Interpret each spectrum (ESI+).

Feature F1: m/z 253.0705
91.0543 20 C7H7+
103.0543 5 C8H7+
119.0492 74 C8H7O+
133.0649 9 C9H9O+
137.0598 4
143.0493 3
147.0442 100 C9H7O2+
161.0599 13 C10H9O2+
165.0548 5 C9H9O3+
171.0442 7 C11H7O2+
189.0547 11 C11H9O3+
207.0654 12 C11H11O4+
235.0603 5 C12H11O5+
253.0707 7 C12H13O6+ precursor
Best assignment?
Ion C12H13O6+, likely [M+H]+ of C12H12O6; structure open. Elutes at 64 s.

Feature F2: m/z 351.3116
176.1436 7 C12H18N+
205.1701 7 C13H21N2+
217.1701 4
234.1966 6 C14H24N3+
273.2323 39 C18H29N2+
287.2479 7 C19H31N2+
304.2742 14 C19H34N3+
316.2747 100 C20H34N3+
333.3012 33 C20H37N4+
334.2852 3
351.3122 74 C20H39N4O+ precursor
Best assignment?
Ion C20H39N4O+, likely [M+H]+ of C20H38N4O; structure open. Elutes at 97 s.

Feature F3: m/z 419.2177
100.1122 7 C6H14N+
138.1279 21 C9H16N+
150.1279 6 C10H16N+
154.1228 38 C9H16NO+
156.1385 14 C9H18NO+
160.0759 9 C10H10NO+
166.1229 79 C10H16NO+
168.1385 12
289.1908 5 C17H25N2O2+
290.1021 6 C15H16NO5+
313.1908 4 C19H25N2O2+
401.2075 25 C22H29N2O5+
402.1917 4 C22H28NO6+
419.2182 100 C22H31N2O6+ precursor
Annotation?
Tentative composition C22H31N2O6+. Elutes at 123 s.

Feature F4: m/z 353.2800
81.0701 3
150.1279 5 C10H16N+
166.1466 3
168.1384 100
186.1490 39 C10H20NO2+
336.2533 7 C20H34NO3+
353.2803 19 C20H37N2O3+ precursor
Which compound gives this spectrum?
Composition C20H37N2O3+; not identified further. Elutes at 124 s.

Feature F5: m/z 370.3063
98.0601 2 C5H8NO+
110.0601 9 C6H8NO+
138.1278 4 C9H16N+
156.1385 37 C9H18NO+
168.1385 36
174.1490 3 C9H20NO2+
180.1384 19 C11H18NO+
185.1650 4 C10H21N2O+
186.1490 8 C10H20NO2+
197.1649 5 C11H21N2O+
335.2692 6 C20H35N2O2+
336.2533 9
353.2803 20 C20H37N2O3+
370.3069 100 C20H40N3O3+ precursor
Identity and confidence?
Ion C20H40N3O3+, likely [M+H]+ of C20H39N3O3; structure open. Elutes at 127 s.

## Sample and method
Organism or sample type: Methylobacter tundripaludum
Acquired on: Q-Exactive
Preparation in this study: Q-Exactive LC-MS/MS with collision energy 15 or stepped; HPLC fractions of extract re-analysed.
Data set: Methylobacter Natural Product Discovery
